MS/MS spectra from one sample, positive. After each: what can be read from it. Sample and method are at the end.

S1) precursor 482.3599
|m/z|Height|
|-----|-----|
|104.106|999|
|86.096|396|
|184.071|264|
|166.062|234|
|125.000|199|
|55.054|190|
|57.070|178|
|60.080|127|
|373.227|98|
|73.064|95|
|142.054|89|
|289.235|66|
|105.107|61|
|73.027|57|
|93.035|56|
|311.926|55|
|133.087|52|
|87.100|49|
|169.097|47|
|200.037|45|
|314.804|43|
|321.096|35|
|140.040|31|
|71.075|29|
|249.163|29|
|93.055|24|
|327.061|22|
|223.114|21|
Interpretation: Level 3: C24H52NO6P | [M+H]+ | LPC O-16:0 or isomer. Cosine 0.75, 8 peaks. RT 186 s.
Peak formulas, by exact mass: m/z 57.070 C4H9+ | m/z 60.080 C3H10N+ | m/z 86.096 C5H12N+ | m/z 104.106 C5H14NO+ | m/z 125.000 C2H6O4P+

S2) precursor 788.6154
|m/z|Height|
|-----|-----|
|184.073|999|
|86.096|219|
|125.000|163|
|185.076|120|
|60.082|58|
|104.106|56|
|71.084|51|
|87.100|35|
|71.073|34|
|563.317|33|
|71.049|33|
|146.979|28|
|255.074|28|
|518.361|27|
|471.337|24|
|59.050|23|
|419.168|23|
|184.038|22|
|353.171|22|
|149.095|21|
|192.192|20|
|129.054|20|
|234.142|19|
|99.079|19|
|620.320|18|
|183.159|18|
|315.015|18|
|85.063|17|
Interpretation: [M+H]+ of PC 36:1, C44H86NO8P. Estimated probability 0.93. RT 398 s.
Peak formulas, by exact mass: m/z 60.082 C3H10N+ | m/z 86.096 C5H12N+ | m/z 125.000 C2H6O4P+

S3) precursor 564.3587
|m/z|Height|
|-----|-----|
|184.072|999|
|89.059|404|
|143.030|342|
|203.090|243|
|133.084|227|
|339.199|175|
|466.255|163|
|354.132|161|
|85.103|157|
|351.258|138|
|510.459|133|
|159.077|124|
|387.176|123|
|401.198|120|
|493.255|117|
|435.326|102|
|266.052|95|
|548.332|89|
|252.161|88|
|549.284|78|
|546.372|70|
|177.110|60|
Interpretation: No annotation. RT 193 s.

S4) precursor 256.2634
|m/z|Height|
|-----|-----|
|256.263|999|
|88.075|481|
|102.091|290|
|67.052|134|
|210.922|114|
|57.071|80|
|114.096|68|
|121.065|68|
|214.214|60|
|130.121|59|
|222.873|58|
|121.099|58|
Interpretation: Likely formula C16H33NO ([M+H]+, ion C16H34NO+). Estimated probability 0.99. RT 355 s.
Peak formulas, by exact mass: m/z 88.075 C4H10NO+ | m/z 102.091 C5H12NO+ | m/z 256.263 C16H34NO+ (precursor)
Structure candidates for C16H33NO [M+H]+, most likely first: Palmitamide, CCCCCCCCCCCCCCCC(N)=O: 15% | none of these: 85%

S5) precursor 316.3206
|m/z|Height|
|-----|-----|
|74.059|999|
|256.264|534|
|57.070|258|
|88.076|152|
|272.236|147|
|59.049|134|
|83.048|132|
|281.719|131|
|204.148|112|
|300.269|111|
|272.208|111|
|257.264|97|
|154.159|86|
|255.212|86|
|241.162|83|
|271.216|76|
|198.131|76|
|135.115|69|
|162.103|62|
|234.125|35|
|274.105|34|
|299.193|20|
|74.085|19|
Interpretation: The ion is C19H42NO2+. Estimated probability 0.95. RT 169 s.
Peak formulas, by exact mass: m/z 57.070 C4H9+ | m/z 59.049 C3H7O+ | m/z 74.059 C3H8NO+ | m/z 83.048 C5H7O+ | m/z 88.076 C4H10NO+ | m/z 154.159 C10H20N+ | m/z 256.264 C16H34NO+ (C3H8O lost)
Structure candidates for C19H38O2 [M+NH4]+, most likely first: FA 19:0, CCCCCCCCCCCCCCCCCCC(=O)O: 30% | Methyl stearate, CCCCCCCCCCCCCCCCCC(=O)OC: 10% | none of these: 60%

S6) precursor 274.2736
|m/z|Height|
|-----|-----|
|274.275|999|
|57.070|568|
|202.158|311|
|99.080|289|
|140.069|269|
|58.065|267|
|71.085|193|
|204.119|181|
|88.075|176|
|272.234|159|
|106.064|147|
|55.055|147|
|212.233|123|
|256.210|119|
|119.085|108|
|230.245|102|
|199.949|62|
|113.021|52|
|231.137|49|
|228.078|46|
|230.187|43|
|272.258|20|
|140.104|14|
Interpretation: The ion is C16H36NO2+. Estimated probability 0.91. RT 395 s.
Peak formulas, by exact mass: m/z 55.055 C4H7+ | m/z 57.070 C4H9+ | m/z 58.065 C3H8N+ | m/z 71.085 C5H11+ | m/z 88.075 C4H10NO+ | m/z 99.080 C6H11O+ | m/z 274.275 C16H36NO2+ (precursor)
Structure candidates for C16H32O2 [M+NH4]+, most likely first: Palmitic acid, CCCCCCCCCCCCCCCC(=O)O: 30% | none of these: 70%

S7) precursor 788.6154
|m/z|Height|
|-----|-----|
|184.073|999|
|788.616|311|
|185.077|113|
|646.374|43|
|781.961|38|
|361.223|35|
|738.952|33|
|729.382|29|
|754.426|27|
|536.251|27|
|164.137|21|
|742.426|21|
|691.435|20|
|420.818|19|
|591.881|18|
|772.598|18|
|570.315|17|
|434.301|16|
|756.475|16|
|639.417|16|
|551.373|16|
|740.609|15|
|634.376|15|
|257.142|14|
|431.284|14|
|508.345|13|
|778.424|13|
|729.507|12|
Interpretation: Lipid: PC 36:1 (C44H86NO8P, [M+H]+). RT 433 s.

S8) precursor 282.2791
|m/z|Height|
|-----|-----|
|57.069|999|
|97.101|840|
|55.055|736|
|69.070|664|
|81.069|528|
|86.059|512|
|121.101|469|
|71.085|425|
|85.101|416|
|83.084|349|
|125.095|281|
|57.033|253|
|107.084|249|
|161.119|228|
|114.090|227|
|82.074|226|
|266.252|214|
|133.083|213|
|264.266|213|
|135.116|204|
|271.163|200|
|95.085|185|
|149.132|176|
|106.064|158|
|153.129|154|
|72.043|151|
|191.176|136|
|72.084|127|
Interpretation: The ion is C18H36NO+. Estimated probability 1.00. RT 375 s.
Peak formulas, by exact mass: m/z 55.055 C4H7+ | m/z 57.033 C3H5O+ | m/z 57.069 C4H9+ | m/z 69.070 C5H9+ | m/z 71.085 C5H11+ | m/z 81.069 C6H9+ | m/z 85.101 C6H13+ | m/z 95.085 C7H11+ | m/z 97.101 C7H13+ | m/z 121.101 C9H13+ | m/z 125.095 C8H13O+ | m/z 135.116 C10H15+ | m/z 149.132 C11H17+

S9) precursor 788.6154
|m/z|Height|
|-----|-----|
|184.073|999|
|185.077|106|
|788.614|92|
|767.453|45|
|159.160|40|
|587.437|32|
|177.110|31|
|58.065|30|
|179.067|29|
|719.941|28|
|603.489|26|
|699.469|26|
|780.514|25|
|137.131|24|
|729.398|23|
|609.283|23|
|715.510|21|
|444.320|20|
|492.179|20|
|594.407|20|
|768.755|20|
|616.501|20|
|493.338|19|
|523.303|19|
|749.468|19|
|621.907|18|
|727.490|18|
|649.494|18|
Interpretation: [M+H]+ of PC 36:1, C44H86NO8P (rule-based lipid annotation). RT 397 s.

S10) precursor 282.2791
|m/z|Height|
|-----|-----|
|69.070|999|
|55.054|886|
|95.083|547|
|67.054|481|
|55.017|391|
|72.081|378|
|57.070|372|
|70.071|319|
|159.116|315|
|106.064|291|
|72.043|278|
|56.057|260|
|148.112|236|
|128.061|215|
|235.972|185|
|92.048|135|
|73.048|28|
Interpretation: The ion is C18H36NO+. Estimated probability 1.00. RT 379 s.
Peak formulas, by exact mass: m/z 55.017 C3H3O+ | m/z 55.054 C4H7+ | m/z 57.070 C4H9+ | m/z 67.054 C5H7+ | m/z 69.070 C5H9+ | m/z 72.081 C4H10N+
Structure candidates for C18H35NO [M+H]+, most likely first: azacyclononadecan-2-one, O=C1CCCCCCCCCCCCCCCCCN1: 30% | none of these: 70%

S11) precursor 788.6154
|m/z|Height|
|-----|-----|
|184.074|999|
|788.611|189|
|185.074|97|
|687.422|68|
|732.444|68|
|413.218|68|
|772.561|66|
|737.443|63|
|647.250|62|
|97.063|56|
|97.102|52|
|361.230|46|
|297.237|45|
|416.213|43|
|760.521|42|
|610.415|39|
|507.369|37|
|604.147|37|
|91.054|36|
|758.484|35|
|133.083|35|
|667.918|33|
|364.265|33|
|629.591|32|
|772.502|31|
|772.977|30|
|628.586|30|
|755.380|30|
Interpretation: phosphatidylcholine; PC 36:1; C44H86NO8P; [M+H]+. RT 383 s.
Peak formulas, by exact mass: m/z 97.102 C7H13+ | m/z 788.611 C44H87NO8P+ (precursor)

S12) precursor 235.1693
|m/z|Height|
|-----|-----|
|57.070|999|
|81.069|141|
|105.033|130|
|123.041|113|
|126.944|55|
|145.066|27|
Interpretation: Likely formula C15H22O2 ([M+H]+, ion C15H23O2+). Estimated probability 0.95. RT 179 s.
Peak formulas, by exact mass: m/z 57.070 C4H9+ | m/z 105.033 C7H5O+
Structure candidates for C15H22O2 [M+H]+, most likely first: 3,5-Ditert-butyl-4-hydroxybenzaldehyde, CC(C)(C)c1cc(C=O)cc(C(C)(C)C)c1O: 45% | 3,5-Di-tert-butylsalicylaldehyde, CC(C)(C)c1cc(C=O)c(O)c(C(C)(C)C)c1: 13% | none of these: 42%

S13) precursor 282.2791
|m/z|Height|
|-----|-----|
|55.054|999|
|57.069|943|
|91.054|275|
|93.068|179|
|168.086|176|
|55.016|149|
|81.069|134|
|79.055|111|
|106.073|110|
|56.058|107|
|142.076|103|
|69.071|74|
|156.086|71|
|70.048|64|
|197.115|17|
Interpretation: The ion is C18H36NO+. Class: Fatty Acyls. Estimated probability 1.00. RT 377 s.
Peak formulas, by exact mass: m/z 55.054 C4H7+ | m/z 57.069 C4H9+ | m/z 69.071 C5H9+ | m/z 79.055 C6H7+ | m/z 81.069 C6H9+ | m/z 91.054 C7H7+

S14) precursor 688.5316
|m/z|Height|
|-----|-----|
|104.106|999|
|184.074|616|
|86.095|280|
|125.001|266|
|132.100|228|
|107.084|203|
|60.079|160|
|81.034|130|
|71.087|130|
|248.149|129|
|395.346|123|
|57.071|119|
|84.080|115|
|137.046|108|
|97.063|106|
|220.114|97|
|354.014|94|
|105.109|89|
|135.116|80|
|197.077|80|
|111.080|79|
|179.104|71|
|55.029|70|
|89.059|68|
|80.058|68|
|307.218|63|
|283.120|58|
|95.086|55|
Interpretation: Lipid: PC O-30:2 (C38H74NO7P, [M+H]+). RT 346 s.
Peak formulas, by exact mass: m/z 81.034 C5H5O+ | m/z 84.080 C5H10N+ | m/z 86.095 C5H12N+ | m/z 95.086 C7H11+ | m/z 104.106 C5H14NO+ | m/z 111.080 C7H11O+ | m/z 125.001 C2H6O4P+ | m/z 135.116 C10H15+ | m/z 137.046 C7H7NO2+•

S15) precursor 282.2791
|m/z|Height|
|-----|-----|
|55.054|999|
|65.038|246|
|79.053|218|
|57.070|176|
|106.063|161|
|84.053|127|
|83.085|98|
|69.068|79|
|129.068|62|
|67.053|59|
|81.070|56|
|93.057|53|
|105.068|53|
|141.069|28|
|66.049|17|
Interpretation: The ion is C18H36NO+. Estimated probability 1.00. RT 376 s.
Peak formulas, by exact mass: m/z 55.054 C4H7+ | m/z 57.070 C4H9+ | m/z 65.038 C5H5+ | m/z 67.053 C5H7+ | m/z 79.053 C6H7+ | m/z 81.070 C6H9+ | m/z 83.085 C6H11+

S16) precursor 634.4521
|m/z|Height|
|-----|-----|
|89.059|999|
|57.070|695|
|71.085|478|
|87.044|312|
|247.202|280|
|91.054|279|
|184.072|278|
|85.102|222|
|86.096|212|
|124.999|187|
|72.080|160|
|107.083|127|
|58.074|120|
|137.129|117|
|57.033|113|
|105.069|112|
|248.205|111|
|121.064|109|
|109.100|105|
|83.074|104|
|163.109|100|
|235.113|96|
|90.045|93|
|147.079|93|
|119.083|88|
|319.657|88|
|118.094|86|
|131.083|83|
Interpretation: The ion is C33H64NO10+. Estimated probability 0.99. RT 247 s.
Peak formulas, by exact mass: m/z 57.033 C3H5O+ | m/z 57.070 C4H9+ | m/z 71.085 C5H11+ | m/z 85.102 C6H13+ | m/z 87.044 C4H7O2+ | m/z 89.059 C4H9O2+ | m/z 91.054 C7H7+ | m/z 105.069 C8H9+ | m/z 121.064 C8H9O+ | m/z 235.113 C17H15O+

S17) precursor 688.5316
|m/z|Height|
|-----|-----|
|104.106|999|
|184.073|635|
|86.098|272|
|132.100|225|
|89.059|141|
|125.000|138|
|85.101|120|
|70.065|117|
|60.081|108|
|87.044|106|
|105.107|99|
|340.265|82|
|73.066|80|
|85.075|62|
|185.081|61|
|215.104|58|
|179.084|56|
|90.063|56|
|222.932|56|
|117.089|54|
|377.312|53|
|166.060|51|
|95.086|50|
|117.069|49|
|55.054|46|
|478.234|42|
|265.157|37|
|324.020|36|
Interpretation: [M+H]+ of PC O-30:2, C38H74NO7P (rule-based lipid annotation). RT 343 s.
Peak formulas, by exact mass: m/z 55.054 C4H7+ | m/z 60.081 C3H10N+ | m/z 70.065 C4H8N+ | m/z 85.101 C6H13+ | m/z 87.044 C4H7O2+ | m/z 95.086 C7H11+ | m/z 104.106 C5H14NO+ | m/z 117.069 C9H9+ | m/z 125.000 C2H6O4P+ | m/z 179.084 C7H16O3P+ | m/z 185.081 C9H13O4+ | m/z 215.104 C7H20O5P+ | m/z 340.265 C23H34NO+

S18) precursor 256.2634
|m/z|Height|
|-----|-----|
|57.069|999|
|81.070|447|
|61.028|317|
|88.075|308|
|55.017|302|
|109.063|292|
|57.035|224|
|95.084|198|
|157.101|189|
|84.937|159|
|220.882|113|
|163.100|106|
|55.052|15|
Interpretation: The ion is C16H34NO+. Estimated probability 0.93. RT 352 s.
Peak formulas, by exact mass: m/z 55.017 C3H3O+ | m/z 57.069 C4H9+ | m/z 81.070 C6H9+ | m/z 88.075 C4H10NO+

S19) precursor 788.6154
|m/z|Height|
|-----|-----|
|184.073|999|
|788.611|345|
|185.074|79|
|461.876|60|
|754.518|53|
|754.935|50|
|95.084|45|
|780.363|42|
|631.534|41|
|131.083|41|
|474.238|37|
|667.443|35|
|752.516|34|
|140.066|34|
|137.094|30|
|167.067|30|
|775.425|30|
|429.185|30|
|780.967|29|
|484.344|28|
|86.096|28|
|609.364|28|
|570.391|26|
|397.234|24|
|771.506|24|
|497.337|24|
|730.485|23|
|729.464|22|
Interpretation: Fragments are those of a phosphatidylcholine. Mass fits PC 36:1, C44H86NO8P, as [M+H]+. RT 401 s.

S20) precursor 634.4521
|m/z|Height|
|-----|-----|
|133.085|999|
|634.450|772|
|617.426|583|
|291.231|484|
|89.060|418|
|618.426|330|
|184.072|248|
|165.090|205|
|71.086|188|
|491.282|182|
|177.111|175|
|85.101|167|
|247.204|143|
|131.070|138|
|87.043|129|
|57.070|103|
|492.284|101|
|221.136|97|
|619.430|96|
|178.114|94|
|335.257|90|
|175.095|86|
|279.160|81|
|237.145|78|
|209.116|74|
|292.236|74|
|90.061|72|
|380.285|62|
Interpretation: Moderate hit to Nonoxynol-9, CCCCCCCCCc1ccc(OCCOCCOCCOCCOCCOCCOCCOCCOCCO)cc1; C33H60O10 as [M+NH4]+. The formula is firmer than the structure. Compound class: Benzenoids / Phenol ethers. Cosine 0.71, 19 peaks. RT 250 s.
Peak formulas, by exact mass: m/z 57.070 C4H9+ | m/z 71.086 C5H11+ | m/z 85.101 C6H13+ | m/z 89.060 C4H9O2+ | m/z 131.070 C6H11O3+ | m/z 133.085 C6H13O3+ | m/z 177.111 C8H17O4+ | m/z 209.116 C12H17O3+ | m/z 247.204 C17H27O+ | m/z 291.231 C19H31O2+ | m/z 335.257 C21H35O3+ | m/z 491.282 C24H43O10+ | m/z 617.426 C33H61O10+ (NH3 lost) | m/z 634.450 C33H64NO10+ (precursor)

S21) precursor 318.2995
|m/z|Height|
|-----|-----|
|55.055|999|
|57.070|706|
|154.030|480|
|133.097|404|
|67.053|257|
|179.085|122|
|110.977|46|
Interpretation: The ion is C18H40NO3+. Estimated probability 0.97. RT 401 s.
Peak formulas, by exact mass: m/z 55.055 C4H7+ | m/z 57.070 C4H9+
Structure candidates for C18H36O3 [M+NH4]+, most likely first: 2-hydroxyoctadecanoate, CCCCCCCCCCCCCCCCC(O)C(=O)O: 41% | 1-hydroxyhexadecan-2-yl acetate, CCCCCCCCCCCCCCC(CO)OC(C)=O: 4% | methyl 5-hydroxyheptadecanoate, CCCCCCCCCCCCC(O)CCCC(=O)OC: 4% | none of these: 51%

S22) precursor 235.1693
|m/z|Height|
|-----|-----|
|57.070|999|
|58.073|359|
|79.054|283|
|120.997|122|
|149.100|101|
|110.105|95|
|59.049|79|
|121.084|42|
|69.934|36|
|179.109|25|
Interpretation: The ion is C15H23O2+. Estimated probability 0.95. RT 178 s.
Peak formulas, by exact mass: m/z 57.070 C4H9+ | m/z 59.049 C3H7O+ | m/z 79.054 C6H7+
Structure candidates for C15H22O2 [M+H]+, most likely first: 3,5-Di-tert-butylsalicylaldehyde, CC(C)(C)c1cc(C=O)c(O)c(C(C)(C)C)c1: 10% | 3,5-Ditert-butyl-4-hydroxybenzaldehyde, CC(C)(C)c1cc(C=O)cc(C(C)(C)C)c1O: 9% | none of these: 81%

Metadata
Species: Tunicata
MS platform: 6545 Q-TOF LC/MS
Preparation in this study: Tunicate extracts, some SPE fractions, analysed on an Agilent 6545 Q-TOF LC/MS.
Method: Agilent 6545 Q-TOF LC/MS
Material: tunicate
Data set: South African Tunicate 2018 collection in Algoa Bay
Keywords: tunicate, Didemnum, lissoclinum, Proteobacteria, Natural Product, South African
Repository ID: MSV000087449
